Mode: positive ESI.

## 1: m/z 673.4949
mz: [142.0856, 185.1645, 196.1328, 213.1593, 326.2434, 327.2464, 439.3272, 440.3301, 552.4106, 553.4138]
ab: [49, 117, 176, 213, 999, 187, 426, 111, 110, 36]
annotation: ["C7H12NO2+", "C10H21N2O+", "C11H18NO2+", "C11H21N2O2+", null, null, null, null, null, null]
C37H65N6O5+; most likely C37H64N6O5 as [M+H]+. No structure assigned. Confidence 0.98. Elutes at 471 s.
Ranked candidates for C37H64N6O5 [M+H]+: CNC(C(=O)NC(C(=O)N(C)C(C(=O)N(C)C(C(=O)N(C)C(C(=O)NCCc1ccccc1)C(C)C)C(C)C)C(C)C)C(C)C)C(C)C 50%; not listed 50%

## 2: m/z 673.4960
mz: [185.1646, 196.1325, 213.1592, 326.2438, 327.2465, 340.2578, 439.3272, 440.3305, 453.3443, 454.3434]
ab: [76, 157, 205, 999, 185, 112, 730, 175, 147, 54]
annotation: ["C10H21N2O+", "C11H18NO2+", "C11H21N2O2+", null, null, null, null, null, null, "C28H44N3O2+"]
C37H65N6O5+; most likely C37H64N6O5 as [M+H]+. No structure assigned. Likely class: Carboxylic acids and derivatives. Confidence 0.96. Elutes at 465 s.
Ranked candidates for C37H64N6O5 [M+H]+: CNC(C(=O)NC(C(=O)N(C)C(C(=O)N(C)C(C(=O)N(C)C(C(=O)NCCc1ccccc1)C(C)C)C(C)C)C(C)C)C(C)C)C(C)C 50%; not listed 50%

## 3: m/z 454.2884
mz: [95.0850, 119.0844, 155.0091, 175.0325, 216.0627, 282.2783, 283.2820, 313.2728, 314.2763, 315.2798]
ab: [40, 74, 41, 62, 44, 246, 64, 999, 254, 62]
annotation: ["C7H11+", "C9H11+", "C3H8O5P+", null, null, "C18H36NO+", null, "C19H37O3+", null, null]
LPE 16:0, C21H44NO7P, [M+H]+; lysophosphatidylethanolamine by its class-specific fragments. Elutes at 636 s.

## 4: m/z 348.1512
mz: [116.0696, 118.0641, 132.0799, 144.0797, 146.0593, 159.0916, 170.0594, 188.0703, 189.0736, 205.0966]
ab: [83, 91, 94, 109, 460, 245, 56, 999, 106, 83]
annotation: ["C5H10NO2+", "C8H8N+", "C9H10N+", "C10H10N+", "C9H8NO+", "C10H11N2+", "C11H8NO+", "C11H10NO2+", null, "C11H13N2O2+"]
C17H22N3O5+; most likely C17H21N3O5 as [M+H]+. No structure assigned. Confidence 0.99. Elutes at 280 s.

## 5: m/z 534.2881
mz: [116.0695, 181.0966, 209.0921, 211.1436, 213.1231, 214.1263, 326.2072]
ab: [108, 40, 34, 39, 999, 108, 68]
annotation: ["C5H10NO2+", "C9H13N2O2+", null, null, "C10H17N2O3+", null, null]
C26H40N5O7+; most likely C26H39N5O7 as [M+H]+. No structure assigned. Confidence 0.95. Elutes at 276 s.

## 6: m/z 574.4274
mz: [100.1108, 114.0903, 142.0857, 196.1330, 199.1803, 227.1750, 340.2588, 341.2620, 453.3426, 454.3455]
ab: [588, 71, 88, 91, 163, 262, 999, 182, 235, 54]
annotation: ["C6H14N+", "C6H12NO+", "C7H12NO2+", "C11H18NO2+", "C11H23N2O+", "C12H23N2O2+", null, null, null, null]
C32H56N5O4+; most likely C32H55N5O4 as [M+H]+. No structure assigned. Likely class: Carboxylic acids and derivatives. Confidence 0.98. Elutes at 453 s.
Ranked candidates for C32H55N5O4 [M+H]+: CC(C)C(NC(=O)C(C(C)C)N(C)C)C(=O)N(C)C(C(=O)N(C)C(C(=O)NCCc1ccccc1)C(C)C)C(C)C (in silico) 13%; Rhabdopeptide 2, CNC(C(=O)N(C)C(CC(C)C)C(=O)NC(C(=O)N(C)C(C(=O)NCCc1ccccc1)C(C)C)C(C)C)C(C)C 12%; Rhabdopeptide 1, CNC(CC(C)C)C(=O)N(C)C(C(=O)NC(C(=O)N(C)C(C(=O)NCCc1ccccc1)C(C)C)C(C)C)C(C)C 10%; CNC(CC(C)C)C(=O)NC(C(=O)N(C)C(C(=O)N(C)C(C(=O)NCCc1ccccc1)C(C)C)C(C)C)C(C)C 8%; not listed 57%

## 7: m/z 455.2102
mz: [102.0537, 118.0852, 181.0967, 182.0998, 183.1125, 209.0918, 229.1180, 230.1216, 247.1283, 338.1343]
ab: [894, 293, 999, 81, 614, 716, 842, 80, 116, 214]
annotation: ["C4H8NO2+", "C5H12NO2+", "C9H13N2O2+", null, "C9H15N2O2+", "C10H13N2O3+", "C10H17N2O4+", null, "C10H19N2O5+", "C15H20N3O6+"]
Ion formula C20H31N4O8+; adduct and structure open. Confidence 0.93. Elutes at 250 s.

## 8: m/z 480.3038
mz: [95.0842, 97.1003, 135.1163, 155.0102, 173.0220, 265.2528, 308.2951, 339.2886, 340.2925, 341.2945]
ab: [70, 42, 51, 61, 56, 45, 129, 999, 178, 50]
annotation: ["C7H11+", "C7H13+", "C10H15+", null, null, "C18H33O+", "C20H38NO+", "C21H39O3+", null, null]
lysophosphatidylethanolamine; LPE 18:1; C23H46NO7P; [M+H]+. Elutes at 652 s.

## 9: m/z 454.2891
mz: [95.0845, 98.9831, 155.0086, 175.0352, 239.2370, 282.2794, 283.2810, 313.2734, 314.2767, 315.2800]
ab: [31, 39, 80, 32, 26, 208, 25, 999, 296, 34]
annotation: [null, null, "C3H8O5P+", null, null, "C18H36NO+", null, "C19H37O3+", null, null]
[M+H]+ of LPE 16:0, C21H44NO7P (rule-based lipid annotation). Elutes at 640 s.

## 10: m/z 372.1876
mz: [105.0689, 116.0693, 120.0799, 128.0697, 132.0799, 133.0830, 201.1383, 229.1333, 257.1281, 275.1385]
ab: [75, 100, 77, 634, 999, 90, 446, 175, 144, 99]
annotation: ["C8H9+", "C5H10NO2+", "C8H10N+", "C6H10NO2+", "C9H10N+", null, "C13H17N2+", "C14H17N2O+", "C15H17N2O2+", "C15H19N2O3+"]
C20H26N3O4+; most likely C20H25N3O4 as [M+H]+. No structure assigned. Likely class: Carboxylic acids and derivatives. Confidence 0.94. Elutes at 289 s.

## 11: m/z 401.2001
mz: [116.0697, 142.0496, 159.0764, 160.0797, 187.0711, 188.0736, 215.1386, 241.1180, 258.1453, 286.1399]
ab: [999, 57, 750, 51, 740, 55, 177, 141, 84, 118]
annotation: ["C5H10NO2+", "C6H8NO3+", "C6H11N2O3+", null, "C7H11N2O4+", null, "C10H19N2O3+", null, null, "C12H20N3O5+"]
C17H29N4O7+; most likely C17H28N4O7 as [M+H]+. No structure assigned. Confidence 0.97. Elutes at 150 s.

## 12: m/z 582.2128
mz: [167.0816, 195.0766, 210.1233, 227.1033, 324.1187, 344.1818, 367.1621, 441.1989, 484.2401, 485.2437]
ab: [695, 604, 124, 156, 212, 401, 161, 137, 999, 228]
annotation: [null, null, null, null, null, null, null, null, "C21H34N5O8+", null]
C21H37N5O12P+; most likely C21H36N5O12P as [M+H]+. No structure assigned. Confidence 0.91. Elutes at 128 s.

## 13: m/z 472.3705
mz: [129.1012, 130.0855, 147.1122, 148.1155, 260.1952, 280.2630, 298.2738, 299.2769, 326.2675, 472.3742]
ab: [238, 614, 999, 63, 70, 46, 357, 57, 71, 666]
annotation: [null, "C6H12NO2+", "C6H15N2O2+", null, "C12H26N3O3+", "C18H34NO+", "C18H36NO2+", null, "C19H36NO3+", "precursor"]
C25H50N3O5+; most likely C25H49N3O5 as [M+H]+. No structure assigned. Likely class: Polypeptides. Confidence 0.99. Elutes at 499 s.

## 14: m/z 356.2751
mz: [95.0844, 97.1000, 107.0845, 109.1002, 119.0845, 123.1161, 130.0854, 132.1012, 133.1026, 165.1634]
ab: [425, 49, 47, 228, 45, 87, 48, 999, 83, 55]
annotation: ["C7H11+", "C7H13+", "C8H11+", "C8H13+", "C9H11+", "C9H15+", "C6H12NO2+", "C6H14NO2+", null, "C12H21+"]
Ion formula C20H38NO4+; adduct and structure open. Likely class: Carboxylic acids and derivatives. Confidence 0.96. Elutes at 617 s.

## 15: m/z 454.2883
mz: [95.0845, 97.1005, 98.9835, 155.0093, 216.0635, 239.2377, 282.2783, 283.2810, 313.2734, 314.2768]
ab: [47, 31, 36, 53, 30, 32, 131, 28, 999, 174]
annotation: ["C7H11+", null, null, "C3H8O5P+", null, null, "C18H36NO+", null, "C19H37O3+", null]
lysophosphatidylethanolamine; LPE 16:0; C21H44NO7P; [M+H]+. Elutes at 637 s.

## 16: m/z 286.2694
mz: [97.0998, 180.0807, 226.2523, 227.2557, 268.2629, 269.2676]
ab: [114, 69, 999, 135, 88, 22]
annotation: ["C7H13+", null, "C15H32N+", null, "C17H34NO+", null]
C17H36NO2+; most likely C17H35NO2 as [M+H]+. No structure assigned. Confidence 0.99. Elutes at 671 s.

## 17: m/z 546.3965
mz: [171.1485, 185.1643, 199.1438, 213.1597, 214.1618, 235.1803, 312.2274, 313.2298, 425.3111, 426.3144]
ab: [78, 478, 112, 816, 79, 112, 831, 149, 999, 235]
annotation: ["C9H19N2O+", "C10H21N2O+", "C10H19N2O2+", "C11H21N2O2+", null, "C14H23N2O+", null, null, null, null]
C30H52N5O4+; most likely C30H51N5O4 as [M+H]+. No structure assigned. Confidence 0.98. Elutes at 422 s.
Ranked candidates for C30H51N5O4 [M+H]+: Rhabdopeptide K, CNC(C(=O)NC(C(=O)NC(C(=O)N(C)C(C(=O)NCCc1ccccc1)C(C)C)C(C)C)C(C)C)C(C)C 30%; CC(C)C(N)C(=O)N(C)C(C(=O)NC(C(=O)N(C)C(C(=O)NCCc1ccccc1)C(C)C)C(C)C)C(C)C (in silico) 4%; not listed 66%

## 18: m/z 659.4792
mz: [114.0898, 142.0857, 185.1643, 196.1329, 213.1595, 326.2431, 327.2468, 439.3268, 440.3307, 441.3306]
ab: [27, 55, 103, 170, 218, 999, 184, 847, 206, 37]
annotation: [null, "C7H12NO2+", "C10H21N2O+", "C11H18NO2+", "C11H21N2O2+", null, null, null, null, null]
C36H63N6O5+; most likely C36H62N6O5 as [M+H]+. No structure assigned. Confidence 0.96. Elutes at 448 s.
Ranked candidates for C36H62N6O5 [M+H]+: Rhabdopeptide M, CNC(C(=O)NC(C(=O)N(C)C(C(=O)N(C)C(C(=O)NC(C(=O)NCCc1ccccc1)C(C)C)C(C)C)C(C)C)C(C)C)C(C)C 24%; Rhabdopeptide N, CNC(C(=O)NC(C(=O)N(C)C(C(=O)NC(C(=O)N(C)C(C(=O)NCCc1ccccc1)C(C)C)C(C)C)C(C)C)C(C)C)C(C)C 4%; CC(C)C(N)C(=O)N(C)C(C(=O)N(C)C(C(=O)N(C)C(C(=O)NC(C(=O)NCCc1ccccc1)C(C)C)C(C)C)C(C)C)C(C)C (in silico) 3%; not listed 69%

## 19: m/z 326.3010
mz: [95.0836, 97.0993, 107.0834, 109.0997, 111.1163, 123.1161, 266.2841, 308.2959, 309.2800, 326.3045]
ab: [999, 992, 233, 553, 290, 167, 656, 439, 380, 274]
annotation: ["C7H11+", "C7H13+", "C8H11+", "C8H13+", "C8H15+", "C9H15+", "C18H36N+", "C20H38NO+", "C20H37O2+", "precursor"]
C20H40NO2+; most likely C20H39NO2 as [M+H]+. No structure assigned. Confidence 1.00. Elutes at 732 s.

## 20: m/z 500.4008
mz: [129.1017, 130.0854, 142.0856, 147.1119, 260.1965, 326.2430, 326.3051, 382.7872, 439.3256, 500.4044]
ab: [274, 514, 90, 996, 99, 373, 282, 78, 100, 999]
annotation: [null, "C6H12NO2+", "C7H12NO2+", "C6H15N2O2+", null, "C17H32N3O3+", "C20H40NO2+", null, null, "precursor"]
C27H54N3O5+; most likely C27H53N3O5 as [M+H]+. No structure assigned. Confidence 0.97. Elutes at 551 s.

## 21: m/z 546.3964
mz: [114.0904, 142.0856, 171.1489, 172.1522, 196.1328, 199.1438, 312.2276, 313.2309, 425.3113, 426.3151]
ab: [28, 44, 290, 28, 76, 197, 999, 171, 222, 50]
annotation: [null, "C7H12NO2+", "C9H19N2O+", null, "C11H18NO2+", "C10H19N2O2+", null, null, null, null]
C30H52N5O4+; most likely C30H51N5O4 as [M+H]+. No structure assigned. Likely class: Carboxylic acids and derivatives. Confidence 0.97. Elutes at 430 s.
Ranked candidates for C30H51N5O4 [M+H]+: Rhabdopeptide K, CNC(C(=O)NC(C(=O)NC(C(=O)N(C)C(C(=O)NCCc1ccccc1)C(C)C)C(C)C)C(C)C)C(C)C 24%; CC(C)C(N)C(=O)NC(C(=O)N(C)C(C(=O)N(C)C(C(=O)NCCc1ccccc1)C(C)C)C(C)C)C(C)C (in silico) 9%; not listed 67%

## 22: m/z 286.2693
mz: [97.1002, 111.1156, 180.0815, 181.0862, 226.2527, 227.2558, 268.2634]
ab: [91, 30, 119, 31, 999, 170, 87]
annotation: ["C7H13+", null, null, null, "C15H32N+", null, "C17H34NO+"]
C17H36NO2+; most likely C17H35NO2 as [M+H]+. No structure assigned. Confidence 0.99. Elutes at 669 s.

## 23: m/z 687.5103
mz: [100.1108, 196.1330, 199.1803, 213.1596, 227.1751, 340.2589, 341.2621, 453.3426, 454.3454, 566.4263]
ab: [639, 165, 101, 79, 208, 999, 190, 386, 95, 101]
annotation: ["C6H14N+", "C11H18NO2+", "C11H23N2O+", "C11H21N2O2+", "C12H23N2O2+", null, null, null, null, null]
C38H67N6O5+; most likely C38H66N6O5 as [M+H]+. No structure assigned. Confidence 0.94. Elutes at 487 s.
Ranked candidates for C38H66N6O5 [M+H]+: CC(C)C(NC(=O)C(C(C)C)N(C)C)C(=O)N(C)C(C(=O)N(C)C(C(=O)N(C)C(C(=O)NCCc1ccccc1)C(C)C)C(C)C)C(C)C (in silico) 12%; CNC(CC(C)C)C(=O)NC(C(=O)N(C)C(C(=O)N(C)C(C(=O)N(C)C(C(=O)NCCc1ccccc1)C(C)C)C(C)C)C(C)C)C(C)C 10%; not listed 78%

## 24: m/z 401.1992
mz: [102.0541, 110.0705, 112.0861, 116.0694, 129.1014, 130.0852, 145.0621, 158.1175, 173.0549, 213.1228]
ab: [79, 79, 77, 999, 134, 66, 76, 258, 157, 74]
annotation: ["C4H8NO2+", "C5H8N3+", "C5H10N3+", "C5H10NO2+", null, "C6H12NO2+", null, "C8H16NO2+", "C6H9N2O4+", "C10H17N2O3+"]
C17H29N4O7+; most likely C17H28N4O7 as [M+H]+. No structure assigned. Confidence 0.91. Elutes at 239 s.

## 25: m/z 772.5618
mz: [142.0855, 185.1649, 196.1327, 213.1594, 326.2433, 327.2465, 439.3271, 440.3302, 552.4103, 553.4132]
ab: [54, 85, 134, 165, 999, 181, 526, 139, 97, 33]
annotation: ["C7H12NO2+", "C10H21N2O+", "C11H18NO2+", "C11H21N2O2+", null, null, null, null, null, null]
C42H74N7O6+; most likely C42H73N7O6 as [M+H]+. No structure assigned. Confidence 0.95. Elutes at 482 s.
Ranked candidates for C42H73N7O6 [M+H]+: Rhabdopeptide O, CNC(C(=O)NC(C(=O)N(C)C(C(=O)N(C)C(C(=O)NC(C(=O)N(C)C(C(=O)NCCc1ccccc1)C(C)C)C(C)C)C(C)C)C(C)C)C(C)C)C(C)C 12%; CNC(C(=O)NC(C(=O)N(C)C(C(=O)N(C)C(C(=O)N(C)C(C(=O)NC(C(=O)NCCc1ccccc1)C(C)C)C(C)C)C(C)C)C(C)C)C(C)C)C(C)C (in silico) 6%; not listed 82%

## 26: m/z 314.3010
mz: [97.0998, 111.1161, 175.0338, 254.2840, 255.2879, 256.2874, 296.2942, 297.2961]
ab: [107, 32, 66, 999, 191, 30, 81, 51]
annotation: ["C7H13+", null, null, "C17H36N+", null, null, "C19H38NO+", null]
C19H40NO2+; most likely C19H39NO2 as [M+H]+. No structure assigned. Confidence 0.99. Elutes at 746 s.
Ranked candidates for C19H39NO2 [M+H]+: CCCCCCCCCCCCCCC(O)C(C)NC(C)=O (in silico) 10%; not listed 90%

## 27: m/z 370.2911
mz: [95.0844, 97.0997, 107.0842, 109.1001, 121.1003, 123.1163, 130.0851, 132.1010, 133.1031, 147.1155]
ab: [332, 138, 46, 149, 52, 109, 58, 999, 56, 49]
annotation: ["C7H11+", "C7H13+", "C8H11+", "C8H13+", "C9H13+", "C9H15+", "C6H12NO2+", "C6H14NO2+", null, "C11H15+"]
Best ion formula, uncertain: C21H40NO4+. Confidence 0.80. Elutes at 641 s.

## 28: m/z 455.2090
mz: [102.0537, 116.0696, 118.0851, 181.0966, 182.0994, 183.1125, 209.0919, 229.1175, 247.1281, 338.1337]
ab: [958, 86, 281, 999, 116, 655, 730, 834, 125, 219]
annotation: ["C4H8NO2+", "C5H10NO2+", "C5H12NO2+", "C9H13N2O2+", null, "C9H15N2O2+", "C10H13N2O3+", "C10H17N2O4+", "C10H19N2O5+", "C15H20N3O6+"]
Ion formula C20H31N4O8+; adduct and structure open. Confidence 0.93. Elutes at 241 s.

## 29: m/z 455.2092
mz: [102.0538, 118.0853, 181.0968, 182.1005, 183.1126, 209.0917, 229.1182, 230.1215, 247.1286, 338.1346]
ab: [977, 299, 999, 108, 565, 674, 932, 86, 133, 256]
annotation: ["C4H8NO2+", "C5H12NO2+", "C9H13N2O2+", null, "C9H15N2O2+", "C10H13N2O3+", null, null, null, "C15H20N3O6+"]
Ion formula C20H31N4O8+; adduct and structure open. Confidence 0.93. Elutes at 235 s.

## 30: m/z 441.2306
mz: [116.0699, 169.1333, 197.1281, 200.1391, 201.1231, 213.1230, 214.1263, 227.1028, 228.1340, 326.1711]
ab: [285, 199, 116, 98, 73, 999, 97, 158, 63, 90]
annotation: ["C5H10NO2+", "C9H17N2O+", "C10H17N2O2+", "C9H18N3O2+", "C9H17N2O3+", "C10H17N2O3+", null, null, "C10H18N3O3+", "C15H24N3O5+"]
C20H33N4O7+; most likely C20H32N4O7 as [M+H]+. No structure assigned. Confidence 0.99. Elutes at 215 s.

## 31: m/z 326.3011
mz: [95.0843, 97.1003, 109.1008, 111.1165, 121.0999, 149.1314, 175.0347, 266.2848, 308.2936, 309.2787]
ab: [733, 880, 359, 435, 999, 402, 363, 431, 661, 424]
annotation: ["C7H11+", "C7H13+", "C8H13+", "C8H15+", "C9H13+", "C11H17+", null, "C18H36N+", "C20H38NO+", "C20H37O2+"]
C20H40NO2+; most likely C20H39NO2 as [M+H]+. No structure assigned. Confidence 1.00. Elutes at 734 s.

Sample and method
Species: Photorhabdus or Xenorhabdus
Instrument: impact
Preparation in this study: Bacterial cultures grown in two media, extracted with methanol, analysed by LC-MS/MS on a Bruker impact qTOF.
Sample metadata: material: bacterial culture extract; method: Bruker impact qTOF LC-MS/MS; extract: methanol
Dataset: PhotoXeno Thai screen
